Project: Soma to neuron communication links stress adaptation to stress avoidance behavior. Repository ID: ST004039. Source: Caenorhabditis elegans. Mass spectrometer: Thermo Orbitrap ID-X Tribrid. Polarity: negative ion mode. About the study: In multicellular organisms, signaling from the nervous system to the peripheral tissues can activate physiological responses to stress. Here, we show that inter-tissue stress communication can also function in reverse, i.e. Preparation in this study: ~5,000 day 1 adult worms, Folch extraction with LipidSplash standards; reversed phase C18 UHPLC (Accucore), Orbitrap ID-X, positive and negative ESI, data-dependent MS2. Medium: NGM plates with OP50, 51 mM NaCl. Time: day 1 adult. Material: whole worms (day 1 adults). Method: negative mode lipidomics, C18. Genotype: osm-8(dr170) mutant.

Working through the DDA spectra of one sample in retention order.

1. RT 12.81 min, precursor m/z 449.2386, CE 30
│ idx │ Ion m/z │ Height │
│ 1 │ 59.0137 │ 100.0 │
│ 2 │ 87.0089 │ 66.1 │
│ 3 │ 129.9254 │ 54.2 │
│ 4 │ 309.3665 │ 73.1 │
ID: Composition C21H37O10-; not identified further. This ion alone may not settle the call. (p = 0.94).
Fragment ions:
59.0137 C2H3O2-
87.0089 C3H3O3-

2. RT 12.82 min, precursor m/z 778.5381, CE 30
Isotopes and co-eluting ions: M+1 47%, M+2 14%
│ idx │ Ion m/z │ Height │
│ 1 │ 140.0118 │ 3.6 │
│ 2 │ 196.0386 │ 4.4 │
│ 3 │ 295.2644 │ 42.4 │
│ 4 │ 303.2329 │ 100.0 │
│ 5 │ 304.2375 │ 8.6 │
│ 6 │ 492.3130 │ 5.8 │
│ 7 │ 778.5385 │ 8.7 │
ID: Head-group and chain ions give phosphatidylethanolamine: PE 19:1_20:4, C44H78NO8P, [M-H]-.
Fragment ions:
196.0386 C5H11NO5P-
295.2644 C19H35O2-
303.2329 C20H31O2-
778.5385 precursor

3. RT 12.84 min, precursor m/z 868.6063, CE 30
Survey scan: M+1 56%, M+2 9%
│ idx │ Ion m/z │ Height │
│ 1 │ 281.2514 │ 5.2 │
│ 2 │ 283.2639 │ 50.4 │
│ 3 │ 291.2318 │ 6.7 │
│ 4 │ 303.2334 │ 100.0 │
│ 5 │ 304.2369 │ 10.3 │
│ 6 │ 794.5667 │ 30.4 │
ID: PC 18:0_20:4, C46H84NO8P, [M+CH3COO]-; phosphatidylcholine by its class-specific fragments.
Fragment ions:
283.2639 C18H35O2-
303.2334 C20H31O2-

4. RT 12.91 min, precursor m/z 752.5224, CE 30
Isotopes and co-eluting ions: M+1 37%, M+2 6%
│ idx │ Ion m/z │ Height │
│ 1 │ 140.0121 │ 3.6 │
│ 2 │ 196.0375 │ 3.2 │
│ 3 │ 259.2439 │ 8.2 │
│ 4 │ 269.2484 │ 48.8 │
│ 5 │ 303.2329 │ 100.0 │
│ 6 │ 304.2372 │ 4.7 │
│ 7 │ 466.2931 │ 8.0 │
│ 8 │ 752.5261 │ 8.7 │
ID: [M-H]- of PE 17:0_20:4, C42H76NO8P (rule-based lipid annotation).
Fragment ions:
259.2439 C19H31-
269.2484 C17H33O2-
303.2329 C20H31O2-
466.2931 C22H45NO7P-
752.5261 precursor

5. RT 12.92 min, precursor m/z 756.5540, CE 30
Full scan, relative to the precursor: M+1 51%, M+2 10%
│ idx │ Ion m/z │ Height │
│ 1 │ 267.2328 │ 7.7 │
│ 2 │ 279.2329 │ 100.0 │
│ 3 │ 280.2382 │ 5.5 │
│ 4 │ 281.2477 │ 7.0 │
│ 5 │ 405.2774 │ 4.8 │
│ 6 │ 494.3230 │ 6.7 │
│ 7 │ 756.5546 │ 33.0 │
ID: Likely formula C42H80NO8P ([M-H]-, ion C42H79NO8P-). Likely class: Glycerophospholipids. (p = 0.95).
Fragment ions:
267.2328 C17H31O2-
279.2329 C18H31O2-
281.2477 C18H33O2-
405.2774 C21H42O5P-
756.5546 precursor
